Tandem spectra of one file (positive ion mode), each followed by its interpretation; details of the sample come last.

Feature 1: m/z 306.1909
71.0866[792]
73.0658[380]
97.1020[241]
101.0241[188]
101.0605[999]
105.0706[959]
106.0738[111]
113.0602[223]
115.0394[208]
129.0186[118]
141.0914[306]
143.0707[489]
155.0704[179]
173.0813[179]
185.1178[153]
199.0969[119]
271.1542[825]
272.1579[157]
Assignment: Likely formula C14H24O6 ([M+NH4]+, ion C14H28NO6+). tR 587 s.
Peak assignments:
- 71.0866: C5H11+
- 73.0658: C4H9O+
- 97.1020: C7H13+
- 101.0241: C4H5O3+
- 101.0605: C5H9O2+
- 105.0706: C8H9+
- 113.0602: C6H9O2+ (C8H19NO4 lost)
- 115.0394: C5H7O3+ (C9H21NO3 lost)
- 129.0186: C5H5O4+ (C9H23NO2 lost)
- 141.0914: C8H13O2+ (C6H15NO4 lost)
- 155.0704: C8H11O3+ (C6H17NO3 lost)
- 173.0813: C8H13O4+ (C6H15NO2 lost)
- 185.1178: C10H17O3+ (C4H11NO3 lost)
- 271.1542: C14H23O5+ (H2O + NH3 lost)

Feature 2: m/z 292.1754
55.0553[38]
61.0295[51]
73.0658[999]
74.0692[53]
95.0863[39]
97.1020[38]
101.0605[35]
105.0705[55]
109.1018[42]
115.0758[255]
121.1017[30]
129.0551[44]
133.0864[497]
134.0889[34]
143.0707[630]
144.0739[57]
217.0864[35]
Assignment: Likely formula C13H22O6 ([M+NH4]+, ion C13H26NO6+). Likely class: Carboxylic acids and derivatives. tR 558 s.
Peak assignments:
- 61.0295: C2H5O2+
- 73.0658: C4H9O+
- 105.0705: C8H9+ (C5H17NO6 lost)
- 109.1018: C8H13+ (C5H13NO6 lost)
- 115.0758: C6H11O2+ (C7H15NO4 lost)
- 129.0551: C6H9O3+ (C7H17NO3 lost)
- 133.0864: C6H13O3+ (C7H13NO3 lost)

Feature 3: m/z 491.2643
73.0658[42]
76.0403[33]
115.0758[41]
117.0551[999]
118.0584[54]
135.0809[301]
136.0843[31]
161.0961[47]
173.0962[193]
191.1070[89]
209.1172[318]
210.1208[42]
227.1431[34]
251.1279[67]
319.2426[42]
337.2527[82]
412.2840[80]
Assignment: Likely formula C27H38O8 ([M+H]+, ion C27H39O8+). tR 562 s.
Peak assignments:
- 73.0658: C4H9O+
- 115.0758: C6H11O2+
- 117.0551: C5H9O3+
- 135.0809: C9H11O+
- 161.0961: C11H13O+
- 173.0962: C12H13O+
- 191.1070: C12H15O2+
- 209.1172: C12H17O3+
- 251.1279: C14H19O4+
- 319.2426: C24H31+ (C3H8O8 lost)
- 337.2527: C24H33O+ (C3H6O7 lost)

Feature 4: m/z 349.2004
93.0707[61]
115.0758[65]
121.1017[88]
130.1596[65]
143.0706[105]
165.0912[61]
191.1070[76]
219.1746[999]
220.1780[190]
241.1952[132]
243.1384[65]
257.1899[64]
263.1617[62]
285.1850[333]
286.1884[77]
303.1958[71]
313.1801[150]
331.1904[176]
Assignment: Composition C20H29O5+; not identified further. tR 574 s.
Peak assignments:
- 93.0707: C7H9+
- 115.0758: C6H11O2+
- 121.1017: C9H13+
- 165.0912: C10H13O2+ (C10H16O3 lost)
- 191.1070: C12H15O2+ (C8H14O3 lost)
- 219.1746: C15H23O+ (C5H6O4 lost)
- 241.1952: C18H25+ (C2H4O5 lost)
- 243.1384: C16H19O2+ (C4H10O3 lost)
- 257.1899: C18H25O+ (C2H4O4 lost)
- 285.1850: C19H25O2+ (CH2O2 + H2O lost)
- 303.1958: C19H27O3+ (CH2O2 lost)
- 313.1801: C20H25O3+ (2 H2O lost)
- 331.1904: C20H27O4+ (H2O lost)

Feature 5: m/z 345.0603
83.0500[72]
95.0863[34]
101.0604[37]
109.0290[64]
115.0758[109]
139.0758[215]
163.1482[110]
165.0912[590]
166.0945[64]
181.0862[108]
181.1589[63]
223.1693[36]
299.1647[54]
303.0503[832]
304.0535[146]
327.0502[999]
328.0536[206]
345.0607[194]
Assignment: Composition C17H13O8+; not identified further. tR 563 s.
Peak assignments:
- 83.0500: C5H7O+
- 109.0290: C6H5O2+
- 303.0503: C15H11O7+ (C2H2O lost)
- 327.0502: C17H11O7+ (H2O lost)
- 345.0607: C17H13O8+ (precursor)

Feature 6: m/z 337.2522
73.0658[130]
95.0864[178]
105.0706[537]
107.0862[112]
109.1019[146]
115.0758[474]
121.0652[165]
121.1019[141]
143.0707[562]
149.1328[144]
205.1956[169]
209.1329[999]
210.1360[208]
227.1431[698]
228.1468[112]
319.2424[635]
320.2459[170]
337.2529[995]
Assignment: Composition C24H33O+; not identified further. Possibly formed in the source. tR 588 s.
Peak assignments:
- 73.0658: C4H9O+
- 95.0864: C7H11+
- 105.0706: C8H9+
- 107.0862: C8H11+
- 109.1019: C8H13+
- 121.0652: C8H9O+
- 121.1019: C9H13+
- 149.1328: C11H17+ (C13H16O lost)
- 205.1956: C15H25+ (C9H8O lost)
- 209.1329: C16H17+ (C8H16O lost)
- 227.1431: C16H19O+ (C8H14 lost)
- 319.2424: C24H31+ (H2O lost)
- 337.2529: C24H33O+ (precursor)

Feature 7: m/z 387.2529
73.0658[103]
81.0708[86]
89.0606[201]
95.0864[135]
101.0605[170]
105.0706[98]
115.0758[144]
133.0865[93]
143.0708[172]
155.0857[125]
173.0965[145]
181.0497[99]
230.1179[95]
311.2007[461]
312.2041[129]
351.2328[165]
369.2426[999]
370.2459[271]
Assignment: Composition C24H35O4+; not identified further. tR 579 s.
Peak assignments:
- 73.0658: C4H9O+
- 81.0708: C6H9+
- 95.0864: C7H11+
- 101.0605: C5H9O2+
- 105.0706: C8H9+
- 115.0758: C6H11O2+
- 155.0857: C12H11+
- 173.0965: C12H13O+
- 181.0497: C9H9O4+
- 311.2007: C21H27O2+ (C3H8O2 lost)
- 351.2328: C24H31O2+ (2 H2O lost)
- 369.2426: C24H33O3+ (H2O lost)

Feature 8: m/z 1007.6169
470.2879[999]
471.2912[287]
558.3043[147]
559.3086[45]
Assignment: No confident match or formula. tR 569 s.

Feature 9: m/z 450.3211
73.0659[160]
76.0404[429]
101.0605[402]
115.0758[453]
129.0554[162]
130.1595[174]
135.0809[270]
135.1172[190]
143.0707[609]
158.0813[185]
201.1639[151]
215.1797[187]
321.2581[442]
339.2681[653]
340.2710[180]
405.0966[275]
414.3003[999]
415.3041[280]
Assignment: [M+H]+ of C26H43NO5: glycodeoxycholic acid, CC(CCC(=O)NCC(=O)O)C1CCC2C3CCC4CC(O)CCC4(C)C3CC(O)C12C, or an isomer much like it. Likely class: Steroids and steroid derivatives. tR 605 s.
Peak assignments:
- 73.0659: C4H9O+
- 76.0404: C2H6NO2+
- 101.0605: C5H9O2+
- 115.0758: C6H11O2+
- 129.0554: C6H9O3+
- 130.1595: C8H20N+
- 135.0809: C9H11O+
- 135.1172: C10H15+
- 158.0813: C7H12NO3+
- 201.1639: C15H21+
- 215.1797: C16H23+
- 321.2581: C24H33+ (C2H11NO5 lost)
- 339.2681: C24H35O+ (C2H9NO4 lost)
- 414.3003: C26H40NO3+ (2 H2O lost)
Ranked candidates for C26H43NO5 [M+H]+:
- glycodeoxycholic acid, CC(CCC(=O)NCC(=O)O)C1CCC2C3CCC4CC(O)CCC4(C)C3CC(O)C12C 44%
- Glycoursodeoxycholic acid, CC(CCC(=O)NCC(=O)O)C1CCC2C3C(O)CC4CC(O)CCC4(C)C3CCC12C 6%
- not listed 50%

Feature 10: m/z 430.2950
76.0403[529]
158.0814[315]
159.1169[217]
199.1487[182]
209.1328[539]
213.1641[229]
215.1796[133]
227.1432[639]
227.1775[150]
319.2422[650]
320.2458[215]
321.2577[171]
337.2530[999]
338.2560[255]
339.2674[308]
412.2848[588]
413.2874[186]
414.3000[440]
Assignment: Composition C26H40NO4+; not identified further. Likely class: Steroids and steroid derivatives. tR 589 s.
Peak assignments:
- 76.0403: C2H6NO2+
- 158.0814: C7H12NO3+
- 159.1169: C12H15+
- 199.1487: C15H19+
- 209.1328: C16H17+
- 213.1641: C16H21+
- 215.1796: C16H23+
- 227.1432: C16H19O+
- 319.2422: C24H31+ (C2H9NO4 lost)
- 321.2577: C24H33+ (C2H7NO4 lost)
- 337.2530: C24H33O+ (C2H7NO3 lost)
- 412.2848: C26H38NO3+ (H2O lost)

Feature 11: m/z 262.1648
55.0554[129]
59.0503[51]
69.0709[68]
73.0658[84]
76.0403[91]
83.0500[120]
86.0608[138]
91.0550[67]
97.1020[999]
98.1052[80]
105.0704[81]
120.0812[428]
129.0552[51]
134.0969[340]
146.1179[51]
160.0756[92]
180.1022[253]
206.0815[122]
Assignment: Composition C12H24NO5+; not identified further. tR 596 s.
Peak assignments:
- 55.0554: C4H7+
- 59.0503: C3H7O+
- 69.0709: C5H9+ (C7H15NO5 lost)
- 73.0658: C4H9O+ (C8H15NO4 lost)
- 83.0500: C5H7O+ (C7H17NO4 lost)
- 91.0550: C7H7+ (C5H17NO5 lost)
- 97.1020: C7H13+ (C5H11NO5 lost)
- 105.0704: C8H9+ (C4H15NO5 lost)
- 129.0552: C6H9O3+ (C6H15NO2 lost)
- 160.0756: C10H10NO+ (C2H14O4 lost)
- 180.1022: C10H14NO2+ (C2H10O3 lost)

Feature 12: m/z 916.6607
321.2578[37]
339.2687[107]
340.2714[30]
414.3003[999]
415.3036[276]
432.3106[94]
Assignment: Composition C52H90N3O10+; not identified further. Another ion of the same compound would help confirm this. tR 569 s.
Peak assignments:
- 339.2687: C24H35O+
- 414.3003: C26H40NO3+
- 432.3106: C26H42NO4+

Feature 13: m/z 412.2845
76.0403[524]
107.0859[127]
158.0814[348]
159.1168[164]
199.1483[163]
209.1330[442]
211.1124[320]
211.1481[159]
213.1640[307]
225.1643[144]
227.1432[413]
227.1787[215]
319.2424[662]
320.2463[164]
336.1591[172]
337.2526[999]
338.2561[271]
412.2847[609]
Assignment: Composition C26H38NO3+; not identified further. Likely class: Steroids and steroid derivatives. Possibly formed in the source. tR 590 s.
Peak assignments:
- 76.0403: C2H6NO2+
- 107.0859: C8H11+
- 158.0814: C7H12NO3+
- 159.1168: C12H15+
- 199.1483: C15H19+
- 209.1330: C16H17+
- 211.1124: C15H15O+
- 211.1481: C16H19+
- 213.1640: C16H21+ (C10H17NO3 lost)
- 225.1643: C17H21+ (C9H17NO3 lost)
- 227.1432: C16H19O+ (C10H19NO2 lost)
- 319.2424: C24H31+ (C2H7NO3 lost)
- 337.2526: C24H33O+ (C2H5NO2 lost)
- 412.2847: C26H38NO3+ (precursor)

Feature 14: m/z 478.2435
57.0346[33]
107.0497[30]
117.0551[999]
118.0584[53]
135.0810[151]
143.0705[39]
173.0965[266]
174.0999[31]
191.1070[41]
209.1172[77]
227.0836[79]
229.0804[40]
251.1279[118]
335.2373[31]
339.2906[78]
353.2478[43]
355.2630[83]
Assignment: Likely formula C25H32O8 ([M+NH4]+, ion C25H36NO8+). Likely class: Benzene and substituted derivatives. tR 577 s.
Peak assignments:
- 117.0551: C5H9O3+
- 135.0810: C9H11O+
- 173.0965: C12H13O+
- 191.1070: C12H15O2+
- 209.1172: C12H17O3+
- 251.1279: C14H19O4+
- 353.2478: C24H33O2+ (CH3NO6 lost)
Ranked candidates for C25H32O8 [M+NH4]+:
- CC(=O)OCC(O)COc1ccc(C(C)(C)c2ccc(OCC(O)COC(C)=O)cc2)cc1 48%
- CC(=O)OCC(O)COc1ccc(C(C)(C)c2ccc(OCC(CO)OC(C)=O)cc2)cc1 11%
- not listed 41%

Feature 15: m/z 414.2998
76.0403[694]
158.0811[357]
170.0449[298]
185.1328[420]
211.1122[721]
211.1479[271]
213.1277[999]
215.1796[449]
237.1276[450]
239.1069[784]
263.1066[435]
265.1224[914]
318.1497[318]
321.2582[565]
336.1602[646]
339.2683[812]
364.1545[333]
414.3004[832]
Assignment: Composition C26H40NO3+; not identified further. Possibly formed in the source. tR 574 s.
Peak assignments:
- 76.0403: C2H6NO2+
- 158.0811: C7H12NO3+
- 185.1328: C14H17+
- 211.1122: C15H15O+
- 211.1479: C16H19+
- 213.1277: C15H17O+
- 215.1796: C16H23+ (C10H17NO3 lost)
- 321.2582: C24H33+ (C2H7NO3 lost)
- 339.2683: C24H35O+ (C2H5NO2 lost)
- 414.3004: C26H40NO3+ (precursor)

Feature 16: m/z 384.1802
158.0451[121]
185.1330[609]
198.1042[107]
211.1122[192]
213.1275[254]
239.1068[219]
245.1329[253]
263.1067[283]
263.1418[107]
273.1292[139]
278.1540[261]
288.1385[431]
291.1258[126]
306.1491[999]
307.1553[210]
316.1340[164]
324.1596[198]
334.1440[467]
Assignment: Composition C22H26NO5+; not identified further. tR 574 s.
Peak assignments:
- 158.0451: C6H8NO4+
- 185.1330: C14H17+ (C8H9NO5 lost)
- 198.1042: C14H14O+•
- 211.1122: C15H15O+ (C7H11NO4 lost)
- 213.1275: C15H17O+ (C7H9NO4 lost)
- 239.1068: C16H15O2+ (C6H11NO3 lost)
- 245.1329: C19H17+ (C3H9NO5 lost)
- 263.1067: C18H15O2+ (C4H11NO3 lost)
- 273.1292: C20H17O+ (C2H9NO4 lost)
- 278.1540: C19H20NO+ (C3H6O4 lost)
- 288.1385: C20H18NO+ (C2H8O4 lost)
- 291.1258: C19H17NO2+•
- 306.1491: C20H20NO2+ (C2H6O3 lost)
- 316.1340: C21H18NO2+ (CH8O3 lost)
- 324.1596: C20H22NO3+ (C2H4O2 lost)
- 334.1440: C21H20NO3+ (CH6O2 lost)

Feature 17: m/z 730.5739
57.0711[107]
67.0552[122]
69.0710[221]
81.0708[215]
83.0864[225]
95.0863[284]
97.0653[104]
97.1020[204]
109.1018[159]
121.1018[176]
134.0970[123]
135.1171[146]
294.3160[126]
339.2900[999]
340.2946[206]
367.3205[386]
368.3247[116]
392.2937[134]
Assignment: Composition C41H81NO7P+; not identified further. tR 589 s.
Peak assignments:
- 67.0552: C5H7+
- 69.0710: C5H9+
- 81.0708: C6H9+
- 83.0864: C6H11+
- 95.0863: C7H11+
- 97.0653: C6H9O+
- 97.1020: C7H13+
- 109.1018: C8H13+
- 121.1018: C9H13+
- 134.0970: C9H12N+
- 135.1171: C10H15+
- 294.3160: C20H40N+
- 339.2900: C21H39O3+
- 367.3205: C23H43O3+
- 392.2937: C20H43NO4P+

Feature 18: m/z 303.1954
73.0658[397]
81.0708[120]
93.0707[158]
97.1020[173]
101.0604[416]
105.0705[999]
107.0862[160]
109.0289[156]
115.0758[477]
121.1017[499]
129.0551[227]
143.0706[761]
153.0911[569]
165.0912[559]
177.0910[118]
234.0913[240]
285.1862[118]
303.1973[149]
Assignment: Composition C19H27O3+; not identified further. tR 565 s.
Peak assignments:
- 73.0658: C4H9O+
- 81.0708: C6H9+
- 93.0707: C7H9+
- 97.1020: C7H13+
- 101.0604: C5H9O2+
- 105.0705: C8H9+ (C11H18O3 lost)
- 107.0862: C8H11+ (C11H16O3 lost)
- 109.0289: C6H5O2+ (C13H22O lost)
- 115.0758: C6H11O2+ (C13H16O lost)
- 121.1017: C9H13+ (C10H14O3 lost)
- 129.0551: C6H9O3+ (C13H18 lost)
- 153.0911: C9H13O2+ (C10H14O lost)
- 165.0912: C10H13O2+ (C9H14O lost)
- 177.0910: C11H13O2+ (C8H14O lost)
- 285.1862: C19H25O2+ (H2O lost)
- 303.1973: C19H27O3+ (precursor)

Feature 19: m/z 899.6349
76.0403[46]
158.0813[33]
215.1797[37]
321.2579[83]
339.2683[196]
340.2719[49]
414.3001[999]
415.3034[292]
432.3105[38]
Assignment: Composition C52H87N2O10+; not identified further. tR 567 s.
Peak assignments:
- 76.0403: C2H6NO2+
- 321.2579: C24H33+
- 339.2683: C24H35O+
- 414.3001: C26H40NO3+
Ranked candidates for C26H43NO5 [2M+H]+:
- Glycoursodeoxycholic acid, CC(CCC(=O)NCC(=O)O)C1CCC2C3C(O)CC4CC(O)CCC4(C)C3CCC12C 30%
- glycodeoxycholic acid, CC(CCC(=O)NCC(=O)O)C1CCC2C3CCC4CC(O)CCC4(C)C3CC(O)C12C 6%
- Glycohyodeoxycholic acid, CC(CCC(=O)NCC(=O)O)C1CCC2C3CC(O)C4CC(O)CCC4(C)C3CCC12C 5%
- not listed 59%

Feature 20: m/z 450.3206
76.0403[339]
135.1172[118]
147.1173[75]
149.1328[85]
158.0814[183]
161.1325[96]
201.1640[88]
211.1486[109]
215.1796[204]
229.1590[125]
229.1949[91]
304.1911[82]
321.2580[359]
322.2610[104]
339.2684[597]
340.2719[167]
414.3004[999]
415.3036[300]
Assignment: Composition C26H44NO5+; not identified further. Likely class: Steroids and steroid derivatives. Possibly formed in the source. tR 576 s.
Peak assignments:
- 76.0403: C2H6NO2+
- 135.1172: C10H15+
- 147.1173: C11H15+
- 149.1328: C11H17+
- 158.0814: C7H12NO3+
- 161.1325: C12H17+
- 201.1640: C15H21+
- 211.1486: C16H19+
- 215.1796: C16H23+
- 229.1590: C16H21O+
- 229.1949: C17H25+
- 304.1911: C18H26NO3+ (C8H18O2 lost)
- 321.2580: C24H33+ (C2H11NO5 lost)
- 339.2684: C24H35O+ (C2H9NO4 lost)
- 414.3004: C26H40NO3+ (2 H2O lost)

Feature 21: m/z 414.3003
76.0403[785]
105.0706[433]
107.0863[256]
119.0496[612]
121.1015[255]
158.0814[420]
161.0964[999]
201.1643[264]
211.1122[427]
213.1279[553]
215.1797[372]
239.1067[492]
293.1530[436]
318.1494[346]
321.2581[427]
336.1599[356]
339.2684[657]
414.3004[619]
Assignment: [M+H-2H2O]+ of C26H43NO5: glycodeoxycholic acid, CC(CCC(=O)NCC(=O)O)C1CCC2C3CCC4CC(O)CCC4(C)C3CC(O)C12C, or an isomer much like it. Likely class: Steroids and steroid derivatives. tR 601 s.
Peak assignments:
- 76.0403: C2H6NO2+
- 105.0706: C8H9+
- 107.0863: C8H11+
- 119.0496: C8H7O+
- 121.1015: C9H13+
- 158.0814: C7H12NO3+
- 161.0964: C11H13O+
- 201.1643: C15H21+
- 211.1122: C15H15O+
- 213.1279: C15H17O+
- 215.1797: C16H23+ (C10H17NO3 lost)
- 321.2581: C24H33+ (C2H7NO3 lost)
- 339.2684: C24H35O+ (C2H5NO2 lost)
- 414.3004: C26H40NO3+ (precursor)
Ranked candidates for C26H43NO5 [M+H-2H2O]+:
- glycodeoxycholic acid, CC(CCC(=O)NCC(=O)O)C1CCC2C3CCC4CC(O)CCC4(C)C3CC(O)C12C 44%
- Glycoursodeoxycholic acid, CC(CCC(=O)NCC(=O)O)C1CCC2C3C(O)CC4CC(O)CCC4(C)C3CCC12C 12%
- not listed 44%

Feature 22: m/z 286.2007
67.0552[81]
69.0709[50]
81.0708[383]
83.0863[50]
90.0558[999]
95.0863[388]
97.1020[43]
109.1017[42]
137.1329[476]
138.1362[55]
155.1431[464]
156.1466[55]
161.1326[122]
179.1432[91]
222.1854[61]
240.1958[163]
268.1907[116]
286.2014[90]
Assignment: Composition C15H28NO4+; not identified further. Likely class: Carboxylic acids and derivatives. tR 571 s.
Peak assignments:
- 67.0552: C5H7+
- 69.0709: C5H9+
- 81.0708: C6H9+
- 83.0863: C6H11+
- 90.0558: C3H8NO2+ (C12H20O2 lost)
- 95.0863: C7H11+ (C8H17NO4 lost)
- 97.1020: C7H13+ (C8H15NO4 lost)
- 109.1017: C8H13+ (C7H15NO4 lost)
- 137.1329: C10H17+ (C5H11NO4 lost)
- 155.1431: C10H19O+ (C5H9NO3 lost)
- 161.1326: C12H17+ (C3H11NO4 lost)
- 179.1432: C12H19O+ (C3H9NO3 lost)
- 222.1854: C14H24NO+ (CH2O2 + H2O lost)
- 240.1958: C14H26NO2+ (CH2O2 lost)
- 268.1907: C15H26NO3+ (H2O lost)
- 286.2014: C15H28NO4+ (precursor)

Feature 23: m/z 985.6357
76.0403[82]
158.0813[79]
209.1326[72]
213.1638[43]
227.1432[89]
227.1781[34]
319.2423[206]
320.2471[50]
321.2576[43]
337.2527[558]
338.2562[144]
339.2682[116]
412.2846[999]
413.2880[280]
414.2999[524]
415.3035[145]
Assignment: Not annotated. tR 567 s.

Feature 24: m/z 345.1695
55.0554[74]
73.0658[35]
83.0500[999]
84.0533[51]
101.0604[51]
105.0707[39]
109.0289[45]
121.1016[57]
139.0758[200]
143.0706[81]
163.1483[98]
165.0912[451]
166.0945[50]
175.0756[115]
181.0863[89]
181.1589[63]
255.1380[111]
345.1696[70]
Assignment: Composition C20H25O5+; not identified further. tR 585 s.
Peak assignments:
- 55.0554: C4H7+
- 83.0500: C5H7O+
- 101.0604: C5H9O2+
- 109.0289: C6H5O2+
- 121.1016: C9H13+
- 139.0758: C8H11O2+
- 163.1483: C12H19+ (C8H6O5 lost)
- 165.0912: C10H13O2+ (C10H12O3 lost)
- 175.0756: C11H11O2+ (C9H14O3 lost)
- 181.0863: C10H13O3+ (C10H12O2 lost)
- 181.1589: C12H21O+ (C8H4O4 lost)
- 255.1380: C17H19O2+ (C3H6O3 lost)
- 345.1696: C20H25O5+ (precursor)

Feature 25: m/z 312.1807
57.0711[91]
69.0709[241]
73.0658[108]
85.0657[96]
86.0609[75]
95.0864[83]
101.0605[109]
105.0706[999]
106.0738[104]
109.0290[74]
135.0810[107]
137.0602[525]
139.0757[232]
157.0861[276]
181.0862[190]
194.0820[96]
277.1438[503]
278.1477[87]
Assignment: Likely formula C16H22O5 ([M+NH4]+, ion C16H26NO5+). tR 560 s.
Peak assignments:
- 57.0711: C4H9+
- 69.0709: C5H9+
- 73.0658: C4H9O+
- 85.0657: C5H9O+
- 95.0864: C7H11+
- 101.0605: C5H9O2+
- 105.0706: C8H9+
- 109.0290: C6H5O2+
- 135.0810: C9H11O+ (C7H15NO4 lost)
- 137.0602: C8H9O2+ (C8H17NO3 lost)
- 139.0757: C8H11O2+ (C8H15NO3 lost)
- 157.0861: C8H13O3+ (C8H13NO2 lost)
- 181.0862: C10H13O3+ (C6H13NO2 lost)
- 194.0820: C10H12NO3+ (C6H14O2 lost)
- 277.1438: C16H21O4+ (H2O + NH3 lost)

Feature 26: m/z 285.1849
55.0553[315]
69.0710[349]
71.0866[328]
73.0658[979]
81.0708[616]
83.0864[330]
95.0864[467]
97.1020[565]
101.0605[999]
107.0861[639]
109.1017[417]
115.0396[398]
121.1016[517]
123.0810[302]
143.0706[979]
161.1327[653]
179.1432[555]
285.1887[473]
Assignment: Composition C19H25O2+; not identified further. tR 565 s.
Peak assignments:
- 55.0553: C4H7+
- 69.0710: C5H9+
- 71.0866: C5H11+
- 73.0658: C4H9O+
- 81.0708: C6H9+
- 83.0864: C6H11+
- 95.0864: C7H11+ (C12H14O2 lost)
- 97.1020: C7H13+ (C12H12O2 lost)
- 101.0605: C5H9O2+ (C14H16 lost)
- 107.0861: C8H11+ (C11H14O2 lost)
- 109.1017: C8H13+ (C11H12O2 lost)
- 121.1016: C9H13+ (C10H12O2 lost)
- 123.0810: C8H11O+ (C11H14O lost)
- 161.1327: C12H17+ (C7H8O2 lost)
- 179.1432: C12H19O+ (C7H6O lost)
- 285.1887: C19H25O2+ (precursor)

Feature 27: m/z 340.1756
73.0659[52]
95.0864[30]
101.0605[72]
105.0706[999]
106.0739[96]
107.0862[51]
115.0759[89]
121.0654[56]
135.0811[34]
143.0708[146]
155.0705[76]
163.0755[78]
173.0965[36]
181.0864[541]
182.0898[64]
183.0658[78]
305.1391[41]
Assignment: Likely formula C17H22O6 ([M+NH4]+, ion C17H26NO6+). tR 582 s.
Peak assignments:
- 73.0659: C4H9O+
- 101.0605: C5H9O2+
- 105.0706: C8H9+
- 107.0862: C8H11+
- 115.0759: C6H11O2+
- 121.0654: C8H9O+
- 155.0705: C8H11O3+ (C9H15NO3 lost)
- 163.0755: C10H11O2+ (C7H15NO4 lost)
- 181.0864: C10H13O3+ (C7H13NO3 lost)
- 183.0658: C9H11O4+ (C8H15NO2 lost)
- 305.1391: C17H21O5+ (H2O + NH3 lost)

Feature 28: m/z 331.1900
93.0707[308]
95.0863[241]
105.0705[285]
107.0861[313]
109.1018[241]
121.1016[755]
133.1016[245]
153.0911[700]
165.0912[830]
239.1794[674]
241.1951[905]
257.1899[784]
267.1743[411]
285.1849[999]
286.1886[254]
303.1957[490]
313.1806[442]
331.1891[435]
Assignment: Composition C20H27O4+; not identified further. tR 563 s.
Peak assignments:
- 93.0707: C7H9+
- 95.0863: C7H11+
- 105.0705: C8H9+
- 107.0861: C8H11+
- 109.1018: C8H13+
- 121.1016: C9H13+
- 133.1016: C10H13+ (C10H14O4 lost)
- 153.0911: C9H13O2+ (C11H14O2 lost)
- 165.0912: C10H13O2+ (C10H14O2 lost)
- 239.1794: C18H23+ (C2H4O4 lost)
- 241.1951: C18H25+ (C2H2O4 lost)
- 257.1899: C18H25O+ (C2H2O3 lost)
- 267.1743: C19H23O+ (CH2O2 + H2O lost)
- 285.1849: C19H25O2+ (CH2O2 lost)
- 303.1957: C19H27O3+ (CO lost)
- 313.1806: C20H25O3+ (H2O lost)
- 331.1891: C20H27O4+ (precursor)

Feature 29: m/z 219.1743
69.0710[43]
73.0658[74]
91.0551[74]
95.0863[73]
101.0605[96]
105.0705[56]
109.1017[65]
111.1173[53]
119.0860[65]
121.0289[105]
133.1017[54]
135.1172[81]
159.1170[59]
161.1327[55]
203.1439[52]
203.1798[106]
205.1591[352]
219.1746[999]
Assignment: Composition C15H23O+; not identified further. tR 597 s.
Peak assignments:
- 69.0710: C5H9+ (C10H14O lost)
- 73.0658: C4H9O+ (C11H14 lost)
- 91.0551: C7H7+ (C8H16O lost)
- 95.0863: C7H11+ (C8H12O lost)
- 105.0705: C8H9+ (C7H14O lost)
- 109.1017: C8H13+ (C7H10O lost)
- 111.1173: C8H15+ (C7H8O lost)
- 119.0860: C9H11+ (C6H12O lost)
- 133.1017: C10H13+ (C5H10O lost)
- 135.1172: C10H15+ (C5H8O lost)
- 159.1170: C12H15+ (C3H8O lost)
- 161.1327: C12H17+ (C3H6O lost)
- 203.1439: C14H19O+ (CH4 lost)
- 205.1591: C14H21O+ (CH2 lost)
- 219.1746: C15H23O+ (precursor)
Ranked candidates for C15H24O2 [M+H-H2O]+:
- 2,6-di-tert-butyl-4-methoxyphenol, COc1cc(C(C)(C)C)c(O)c(C(C)(C)C)c1 12%
- 3,5-Di-tert-butyl-4-hydroxybenzyl alcohol, CC(C)(C)c1cc(CO)cc(C(C)(C)C)c1O 10%
- not listed 78%

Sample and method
Source: Fusarium fujikuroi
MS platform: Q Exactive
Run details: medium: high-nitrogen ICI medium (60 mM NH4NO3); treatment: conditioned medium of R. solanacearum GMI1000 (ralsolamycin producer); material: culture extract
Dataset: Fusarium
Accession: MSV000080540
